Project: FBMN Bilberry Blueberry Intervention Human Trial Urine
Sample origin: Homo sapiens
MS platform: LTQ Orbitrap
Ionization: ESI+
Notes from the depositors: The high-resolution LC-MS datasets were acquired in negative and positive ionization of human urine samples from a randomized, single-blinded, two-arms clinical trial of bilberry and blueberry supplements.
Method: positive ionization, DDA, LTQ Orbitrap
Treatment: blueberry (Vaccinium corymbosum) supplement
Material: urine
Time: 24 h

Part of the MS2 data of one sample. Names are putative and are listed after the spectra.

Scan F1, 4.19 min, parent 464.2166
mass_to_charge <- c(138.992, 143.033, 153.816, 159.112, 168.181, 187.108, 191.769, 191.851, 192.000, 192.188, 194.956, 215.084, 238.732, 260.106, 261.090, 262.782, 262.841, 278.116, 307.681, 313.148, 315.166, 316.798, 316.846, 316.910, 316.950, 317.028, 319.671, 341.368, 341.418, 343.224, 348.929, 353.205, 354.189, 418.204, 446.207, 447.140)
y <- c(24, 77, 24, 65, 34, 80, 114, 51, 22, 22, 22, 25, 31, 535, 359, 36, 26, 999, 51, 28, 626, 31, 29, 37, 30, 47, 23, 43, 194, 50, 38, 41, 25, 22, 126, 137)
annotation <- c(NA, "C6H7O4+", NA, "C7H15N2O2+", NA, "C8H15N2O3+", NA, NA, NA, NA, NA, NA, NA, "C10H18N3O3S+", "C10H17N2O4S+", NA, NA, "C10H20N3O4S+", NA, NA, "C13H23N4O5+", NA, NA, NA, NA, NA, NA, NA, NA, NA, NA, NA, NA, NA, "C18H32N5O6S+ loss of H2O", NA)
Scan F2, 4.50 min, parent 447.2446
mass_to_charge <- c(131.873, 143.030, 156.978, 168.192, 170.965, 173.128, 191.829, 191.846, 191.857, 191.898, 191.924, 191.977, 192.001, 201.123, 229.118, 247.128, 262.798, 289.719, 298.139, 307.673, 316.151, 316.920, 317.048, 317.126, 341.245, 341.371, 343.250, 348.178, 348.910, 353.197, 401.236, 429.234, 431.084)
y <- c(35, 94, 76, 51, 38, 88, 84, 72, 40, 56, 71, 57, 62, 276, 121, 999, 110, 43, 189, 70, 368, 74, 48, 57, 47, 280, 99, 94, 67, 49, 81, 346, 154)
annotation <- c(NA, NA, NA, NA, NA, "C8H17N2O2+", NA, NA, NA, NA, NA, "C4H2NO8+", NA, "C9H17N2O3+", "C10H17N2O4+", "C10H19N2O5+", NA, NA, "C13H20N3O5+", NA, NA, NA, NA, NA, NA, NA, NA, NA, NA, NA, NA, "C19H33N4O7+ loss of H2O", NA)
Scan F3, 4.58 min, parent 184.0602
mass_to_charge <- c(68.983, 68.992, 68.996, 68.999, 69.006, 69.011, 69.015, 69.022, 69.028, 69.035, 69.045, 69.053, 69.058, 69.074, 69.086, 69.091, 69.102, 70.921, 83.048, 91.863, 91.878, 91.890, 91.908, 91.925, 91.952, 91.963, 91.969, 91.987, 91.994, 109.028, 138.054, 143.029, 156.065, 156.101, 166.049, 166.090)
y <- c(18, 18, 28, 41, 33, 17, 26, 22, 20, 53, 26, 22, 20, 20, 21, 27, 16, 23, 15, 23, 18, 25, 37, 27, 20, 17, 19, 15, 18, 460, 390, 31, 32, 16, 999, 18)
annotation <- c(NA, NA, NA, NA, NA, NA, NA, NA, NA, NA, NA, NA, NA, NA, NA, NA, NA, NA, NA, NA, NA, NA, NA, NA, NA, NA, NA, NA, NA, "C6H5O2+ loss of C2H5NO2", "C7H8NO2+ loss of CH2O2", NA, NA, NA, "C8H8NO3+ loss of H2O", NA)
Scan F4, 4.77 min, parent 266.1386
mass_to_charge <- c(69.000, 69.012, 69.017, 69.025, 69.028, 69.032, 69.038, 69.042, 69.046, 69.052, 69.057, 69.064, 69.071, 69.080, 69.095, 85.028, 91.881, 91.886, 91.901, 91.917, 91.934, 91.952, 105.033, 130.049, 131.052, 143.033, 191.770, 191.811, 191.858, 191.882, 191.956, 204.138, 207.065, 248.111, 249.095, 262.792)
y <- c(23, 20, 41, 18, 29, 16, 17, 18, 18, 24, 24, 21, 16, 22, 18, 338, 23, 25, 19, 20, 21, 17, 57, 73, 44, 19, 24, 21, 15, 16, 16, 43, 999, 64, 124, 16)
annotation <- c(NA, NA, NA, NA, NA, NA, NA, NA, NA, NA, NA, NA, NA, NA, NA, "C4H5O2+", NA, NA, NA, NA, NA, NA, "C7H5O+", "C5H8NO3+", NA, NA, NA, NA, NA, NA, NA, "C13H18NO+ loss of CH2O3", "C11H11O4+ loss of C3H9N", NA, NA, NA)
Scan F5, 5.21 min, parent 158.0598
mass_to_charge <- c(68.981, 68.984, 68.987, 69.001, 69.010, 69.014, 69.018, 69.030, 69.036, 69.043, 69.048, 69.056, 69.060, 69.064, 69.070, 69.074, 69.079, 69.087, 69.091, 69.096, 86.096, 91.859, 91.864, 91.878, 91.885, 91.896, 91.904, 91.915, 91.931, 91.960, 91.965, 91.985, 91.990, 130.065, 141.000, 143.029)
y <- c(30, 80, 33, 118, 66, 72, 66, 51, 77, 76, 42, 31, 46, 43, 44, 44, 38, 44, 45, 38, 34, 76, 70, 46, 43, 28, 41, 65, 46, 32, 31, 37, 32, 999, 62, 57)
annotation <- c(NA, NA, NA, NA, NA, NA, NA, NA, NA, NA, NA, NA, NA, NA, NA, NA, NA, NA, NA, NA, NA, NA, NA, NA, NA, NA, NA, NA, NA, NA, NA, NA, NA, "C9H8N+ loss of CO", NA, NA)
Scan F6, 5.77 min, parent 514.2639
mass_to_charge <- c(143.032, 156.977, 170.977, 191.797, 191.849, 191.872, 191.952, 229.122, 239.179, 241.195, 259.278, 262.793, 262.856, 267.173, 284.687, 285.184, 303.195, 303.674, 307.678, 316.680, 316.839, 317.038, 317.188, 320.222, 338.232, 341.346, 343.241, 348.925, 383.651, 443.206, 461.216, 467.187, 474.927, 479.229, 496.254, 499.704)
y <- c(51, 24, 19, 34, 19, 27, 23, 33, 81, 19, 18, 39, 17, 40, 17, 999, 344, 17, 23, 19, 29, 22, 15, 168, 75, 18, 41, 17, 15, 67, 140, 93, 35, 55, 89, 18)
annotation <- c(NA, NA, NA, NA, NA, NA, NA, NA, "C18H23+", NA, NA, NA, NA, NA, NA, "C19H25O2+", "C19H27O3+", NA, NA, NA, NA, NA, NA, "C19H30NO3+", "C19H32NO4+", NA, NA, NA, NA, "C25H31O7+ loss of H9NO3", "C25H33O8+ loss of 2 H2O + NH3", NA, NA, NA, "C25H38NO9+ loss of H2O", NA)
Scan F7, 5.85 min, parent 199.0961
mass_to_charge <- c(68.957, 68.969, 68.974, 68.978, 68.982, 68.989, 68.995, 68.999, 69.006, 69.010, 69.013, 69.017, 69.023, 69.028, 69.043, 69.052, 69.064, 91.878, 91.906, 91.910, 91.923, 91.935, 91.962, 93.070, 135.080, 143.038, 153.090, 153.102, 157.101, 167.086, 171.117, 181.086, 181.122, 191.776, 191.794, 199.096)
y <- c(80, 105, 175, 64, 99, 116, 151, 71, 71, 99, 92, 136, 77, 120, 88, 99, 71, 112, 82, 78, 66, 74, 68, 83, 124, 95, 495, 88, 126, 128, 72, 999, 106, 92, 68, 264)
annotation <- c(NA, NA, NA, NA, NA, NA, NA, NA, NA, NA, NA, NA, NA, NA, NA, NA, NA, NA, NA, NA, NA, NA, NA, "C7H9+", "C9H11O+ loss of CH2O2 + H2O", NA, "C9H13O2+ loss of CH2O2", NA, NA, NA, NA, "C10H13O3+ loss of H2O", NA, NA, NA, "C10H15O4+ (precursor)")
Scan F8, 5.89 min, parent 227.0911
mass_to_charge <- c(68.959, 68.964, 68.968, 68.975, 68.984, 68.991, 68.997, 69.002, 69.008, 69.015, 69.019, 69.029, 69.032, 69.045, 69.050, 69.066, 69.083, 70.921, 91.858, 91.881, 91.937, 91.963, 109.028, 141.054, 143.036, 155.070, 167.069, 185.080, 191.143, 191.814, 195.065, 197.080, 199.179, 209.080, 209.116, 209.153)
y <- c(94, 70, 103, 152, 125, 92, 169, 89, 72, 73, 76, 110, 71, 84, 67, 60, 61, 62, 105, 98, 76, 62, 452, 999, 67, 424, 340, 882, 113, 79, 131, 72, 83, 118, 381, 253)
annotation <- c(NA, NA, NA, NA, NA, NA, "C3HO2+", NA, NA, NA, NA, NA, NA, NA, NA, NA, NA, NA, NA, NA, NA, NA, "C6H5O2+", "C7H9O3+ loss of C4H6O2", NA, "C8H11O3+ loss of C3H4O2", "C9H11O3+ loss of C2H4O2", "C9H13O4+ loss of C2H2O", NA, NA, "C10H11O4+ loss of CH4O", "C10H13O4+ loss of CH2O", NA, "C11H13O4+ loss of H2O", NA, NA)
Scan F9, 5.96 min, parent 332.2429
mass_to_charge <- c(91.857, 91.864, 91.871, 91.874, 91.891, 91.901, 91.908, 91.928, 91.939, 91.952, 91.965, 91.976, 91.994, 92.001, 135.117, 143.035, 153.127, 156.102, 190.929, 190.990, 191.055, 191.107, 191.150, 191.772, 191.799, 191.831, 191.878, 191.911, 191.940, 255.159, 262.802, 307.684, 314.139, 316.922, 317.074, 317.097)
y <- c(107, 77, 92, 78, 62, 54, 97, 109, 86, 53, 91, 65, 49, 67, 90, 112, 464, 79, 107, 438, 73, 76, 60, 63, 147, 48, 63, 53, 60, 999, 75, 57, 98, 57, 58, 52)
annotation <- c(NA, NA, NA, NA, NA, NA, NA, NA, NA, NA, NA, NA, NA, NA, "C10H15+", NA, "C10H17O+", "C8H14NO2+", NA, NA, NA, NA, NA, NA, NA, NA, NA, NA, NA, "C14H23O4+ loss of C3H11NO", NA, NA, NA, NA, NA, NA)
Scan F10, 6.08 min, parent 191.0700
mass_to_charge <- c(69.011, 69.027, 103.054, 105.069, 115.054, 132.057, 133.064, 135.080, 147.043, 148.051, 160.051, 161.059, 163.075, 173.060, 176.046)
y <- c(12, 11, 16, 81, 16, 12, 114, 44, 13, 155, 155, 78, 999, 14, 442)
annotation <- c(NA, NA, "C8H7+ loss of C3H4O3", "C8H9+ loss of C3H2O3", NA, NA, "C9H9O+ loss of C2H2O2", "C9H11O+ loss of C2O2", "C9H7O2+ coumaroyl acylium", "C9H8O2+•", "C10H8O2+•", "C10H9O2+ loss of CH2O", "C10H11O2+ loss of CO", NA, "C10H8O3+•")
Scan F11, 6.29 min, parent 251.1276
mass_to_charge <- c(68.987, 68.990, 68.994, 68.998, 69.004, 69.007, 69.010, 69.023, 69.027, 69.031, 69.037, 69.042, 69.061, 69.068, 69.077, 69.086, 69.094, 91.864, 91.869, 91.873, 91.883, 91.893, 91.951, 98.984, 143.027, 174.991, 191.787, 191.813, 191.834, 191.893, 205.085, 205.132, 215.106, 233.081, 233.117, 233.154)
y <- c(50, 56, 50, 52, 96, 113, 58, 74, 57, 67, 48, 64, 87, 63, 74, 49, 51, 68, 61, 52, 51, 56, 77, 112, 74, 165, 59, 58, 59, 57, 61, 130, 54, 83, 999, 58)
annotation <- c(NA, NA, NA, NA, NA, NA, NA, NA, NA, NA, NA, NA, NA, NA, NA, NA, NA, NA, NA, NA, NA, NA, NA, NA, NA, NA, NA, NA, NA, NA, "C12H13O3+ loss of C2H6O", NA, "C14H15O2+ loss of 2 H2O", NA, "C14H17O3+ loss of H2O", NA)
Scan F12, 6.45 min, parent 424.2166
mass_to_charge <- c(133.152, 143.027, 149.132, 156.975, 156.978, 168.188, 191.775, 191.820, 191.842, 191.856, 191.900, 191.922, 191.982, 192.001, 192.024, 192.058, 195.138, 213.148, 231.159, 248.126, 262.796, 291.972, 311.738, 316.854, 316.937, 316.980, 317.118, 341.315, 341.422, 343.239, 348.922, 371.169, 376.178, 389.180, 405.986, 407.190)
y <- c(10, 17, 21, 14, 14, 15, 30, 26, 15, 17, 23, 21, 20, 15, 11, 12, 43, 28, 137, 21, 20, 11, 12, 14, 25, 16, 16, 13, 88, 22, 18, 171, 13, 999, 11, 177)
annotation <- c(NA, NA, NA, NA, NA, NA, NA, NA, NA, NA, NA, NA, NA, NA, NA, NA, "C12H19O2+", NA, "C12H23O4+", NA, NA, NA, NA, NA, NA, NA, NA, NA, NA, NA, NA, "C18H27O8+ loss of 2 H2O + NH3", NA, "C18H29O9+ loss of H2O + NH3", NA, "C18H31O10+ loss of NH3")
Scan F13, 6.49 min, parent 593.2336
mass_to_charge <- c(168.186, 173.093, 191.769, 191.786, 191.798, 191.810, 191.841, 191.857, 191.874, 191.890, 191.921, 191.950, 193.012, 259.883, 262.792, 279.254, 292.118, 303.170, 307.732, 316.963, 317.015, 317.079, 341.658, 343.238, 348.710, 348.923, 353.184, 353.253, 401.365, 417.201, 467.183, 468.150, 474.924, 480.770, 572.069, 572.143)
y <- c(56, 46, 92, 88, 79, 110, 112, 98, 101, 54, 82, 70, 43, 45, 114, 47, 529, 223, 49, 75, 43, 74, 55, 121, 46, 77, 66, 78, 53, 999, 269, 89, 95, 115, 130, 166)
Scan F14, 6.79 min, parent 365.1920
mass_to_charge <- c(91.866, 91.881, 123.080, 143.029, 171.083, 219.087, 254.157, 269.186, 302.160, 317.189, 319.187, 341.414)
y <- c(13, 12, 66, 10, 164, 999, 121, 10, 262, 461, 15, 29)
annotation <- c(NA, NA, "C8H11O+", NA, "C9H15OS+", "C10H19OS2+", "C14H24NOS+", NA, "C15H28NOS2+ loss of CH5NO2", "C15H29N2O3S+ loss of CH4S", NA, NA)
Scan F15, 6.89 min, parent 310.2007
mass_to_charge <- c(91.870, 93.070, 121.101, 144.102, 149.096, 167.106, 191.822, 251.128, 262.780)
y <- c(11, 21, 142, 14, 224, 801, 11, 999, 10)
annotation <- c(NA, NA, "C9H13+", NA, "C10H13O+", "C10H15O2+", NA, "C14H19O4+ loss of C3H9N", NA)
Scan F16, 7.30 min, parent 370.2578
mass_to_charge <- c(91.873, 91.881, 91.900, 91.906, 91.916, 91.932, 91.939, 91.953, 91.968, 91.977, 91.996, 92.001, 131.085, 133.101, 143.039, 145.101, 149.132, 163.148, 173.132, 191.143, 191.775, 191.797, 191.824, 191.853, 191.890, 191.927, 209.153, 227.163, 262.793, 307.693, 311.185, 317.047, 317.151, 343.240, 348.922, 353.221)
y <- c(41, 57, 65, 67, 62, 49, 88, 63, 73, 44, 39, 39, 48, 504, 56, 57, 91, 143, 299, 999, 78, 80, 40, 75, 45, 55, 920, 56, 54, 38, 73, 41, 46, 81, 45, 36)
annotation <- c(NA, NA, NA, NA, NA, NA, NA, NA, NA, NA, NA, NA, "C10H11+", "C10H13+", NA, "C11H13+", "C11H17+", "C12H19+", "C13H17+", "C13H19O+", NA, NA, NA, NA, NA, NA, "C13H21O2+", "C13H23O3+", NA, NA, "C17H27O5+ loss of C3H9N", NA, NA, NA, NA, NA)
Scan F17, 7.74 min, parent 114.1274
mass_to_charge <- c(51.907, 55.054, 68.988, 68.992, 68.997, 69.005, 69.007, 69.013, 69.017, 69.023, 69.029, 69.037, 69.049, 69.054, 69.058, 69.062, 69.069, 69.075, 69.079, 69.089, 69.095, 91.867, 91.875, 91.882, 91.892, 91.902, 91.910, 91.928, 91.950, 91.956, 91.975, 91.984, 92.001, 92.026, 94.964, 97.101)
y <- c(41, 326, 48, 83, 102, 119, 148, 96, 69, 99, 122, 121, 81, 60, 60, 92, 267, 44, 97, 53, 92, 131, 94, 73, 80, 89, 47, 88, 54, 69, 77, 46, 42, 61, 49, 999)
annotation <- c(NA, "C4H7+ loss of C3H9N", NA, NA, NA, NA, NA, NA, NA, NA, NA, NA, NA, NA, NA, NA, "C5H9+ loss of C2H7N", NA, NA, NA, NA, NA, NA, NA, NA, NA, NA, NA, NA, NA, NA, NA, NA, NA, NA, "C7H13+ loss of NH3")
Scan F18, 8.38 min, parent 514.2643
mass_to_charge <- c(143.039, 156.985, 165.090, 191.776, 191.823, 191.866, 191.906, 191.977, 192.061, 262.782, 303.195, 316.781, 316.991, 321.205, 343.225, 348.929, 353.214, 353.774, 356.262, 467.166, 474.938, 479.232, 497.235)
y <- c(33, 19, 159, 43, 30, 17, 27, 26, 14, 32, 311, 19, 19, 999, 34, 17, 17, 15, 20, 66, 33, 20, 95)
annotation <- c(NA, NA, "C10H13O2+", NA, NA, NA, NA, NA, NA, NA, "C19H27O3+", NA, NA, "C19H29O4+", NA, NA, NA, NA, NA, NA, NA, NA, "C25H37O10+ loss of NH3")
Scan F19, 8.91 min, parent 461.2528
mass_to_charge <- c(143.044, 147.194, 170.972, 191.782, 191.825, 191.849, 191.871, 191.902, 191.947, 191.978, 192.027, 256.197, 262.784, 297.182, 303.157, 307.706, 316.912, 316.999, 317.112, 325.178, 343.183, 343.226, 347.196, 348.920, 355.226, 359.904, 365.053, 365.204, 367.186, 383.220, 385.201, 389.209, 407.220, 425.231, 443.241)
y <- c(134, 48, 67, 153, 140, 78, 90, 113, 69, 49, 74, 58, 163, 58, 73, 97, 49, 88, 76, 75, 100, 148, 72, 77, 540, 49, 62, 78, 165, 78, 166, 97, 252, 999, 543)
annotation <- c(NA, NA, NA, NA, NA, NA, NA, NA, NA, NA, NA, NA, NA, NA, NA, NA, NA, NA, NA, "C21H25O3+", NA, "C22H31O3+", NA, NA, "C23H31O3+", NA, NA, NA, NA, "C24H31O4+ loss of C2H6O3", "C23H29O5+ loss of C3H8O2", "C26H29O3+ loss of H8O4", "C26H31O4+ loss of 3 H2O", "C26H33O5+ loss of 2 H2O", "C26H35O6+ loss of H2O")
Scan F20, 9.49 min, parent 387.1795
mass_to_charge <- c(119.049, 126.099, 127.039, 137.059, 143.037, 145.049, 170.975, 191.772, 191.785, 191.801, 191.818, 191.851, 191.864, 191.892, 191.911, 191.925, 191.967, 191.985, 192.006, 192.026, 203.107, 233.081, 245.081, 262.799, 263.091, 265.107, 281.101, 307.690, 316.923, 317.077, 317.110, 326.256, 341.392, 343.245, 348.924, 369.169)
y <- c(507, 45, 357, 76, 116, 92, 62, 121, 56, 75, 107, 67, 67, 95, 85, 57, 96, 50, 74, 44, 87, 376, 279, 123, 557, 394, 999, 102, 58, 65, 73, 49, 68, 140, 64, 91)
annotation <- c("C8H7O+", NA, "C6H7O3+", "C8H9O2+", NA, "C6H9O4+", NA, NA, NA, NA, NA, NA, NA, NA, NA, NA, NA, NA, NA, NA, "C13H15O2+", "C13H13O4+", "C14H13O4+", NA, "C14H15O5+", "C14H17O5+", "C14H17O6+", NA, NA, NA, NA, NA, NA, NA, NA, "C22H25O5+ loss of H2O")
Scan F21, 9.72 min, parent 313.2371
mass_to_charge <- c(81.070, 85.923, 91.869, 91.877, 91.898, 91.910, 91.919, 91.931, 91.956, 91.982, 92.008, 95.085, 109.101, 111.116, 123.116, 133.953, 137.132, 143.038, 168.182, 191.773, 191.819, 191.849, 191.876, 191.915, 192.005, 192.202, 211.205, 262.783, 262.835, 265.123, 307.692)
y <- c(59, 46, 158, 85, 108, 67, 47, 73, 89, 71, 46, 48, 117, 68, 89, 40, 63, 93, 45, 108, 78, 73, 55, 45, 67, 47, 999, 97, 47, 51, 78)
annotation <- c("C6H9+", NA, NA, NA, NA, NA, NA, NA, NA, NA, NA, "C7H11+", "C8H13+", "C8H15+", "C9H15+", NA, "C10H17+", NA, NA, NA, NA, NA, NA, NA, NA, NA, "C14H27O+", NA, NA, NA, NA)

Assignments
F1 (464.2166): Ion C18H34N5O7S+, likely [M+H]+ of C18H33N5O7S; structure open.
F2 (447.2446): Ion C19H35N4O8+, likely [M+H]+ of C19H34N4O8; structure open.
F3 (184.0602): Ion C8H10NO4+, likely [M+H]+ of C8H9NO4; structure open.
F4 (266.1386): The ion is C14H20NO4+.
F5 (158.0598): The ion is C10H8NO+.
Candidates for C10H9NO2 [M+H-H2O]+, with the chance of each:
  Indole-3-acetic acid, O=C(O)Cc1c[nH]c2ccccc12, p=0.26
  something else, p=0.74
F6 (514.2639): The ion is C25H40NO10+. Class: Organooxygen compounds.
F7 (199.0961): The ion is C10H15O4+.
F8 (227.0911): The ion is C11H15O5+.
Candidates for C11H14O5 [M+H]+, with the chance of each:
  COC1=C2C(=O)C(C)COC2(C)OC(O)=C1, p=0.13
  something else, p=0.87
F9 (332.2429): The ion is C17H34NO5+.
F10 (191.0700): 3,4-Dimethoxycinnamic acid, C11H12O4, [M+H-H2O]+, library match (level 2). SMILES OC(=O)C=Cc1ccc(OC)c(OC)c1. (Cinnamic acids and derivatives)
F11 (251.1276): The ion is C14H19O4+.
F12 (424.2166): Ion C18H34NO10+, likely [M+NH4]+ of C18H30O10; structure open.
F13 (593.2336): No confident match or formula.
F14 (365.1920): Ion C16H33N2O3S2+; neutral C16H32N2O3S2, RDBE 2; structure open.
F15 (310.2007): The ion is C17H28NO4+.
F16 (370.2578): The ion is C20H36NO5+.
F17 (114.1274): The ion is C7H16N+.
F18 (514.2643): Ion C25H40NO10+, likely [M+NH4]+ of C25H36O10; structure open.
F19 (461.2528): The ion is C26H37O7+.
F20 (387.1795): Tentative composition C22H27O6+.
F21 (313.2371): The ion is C18H33O4+.
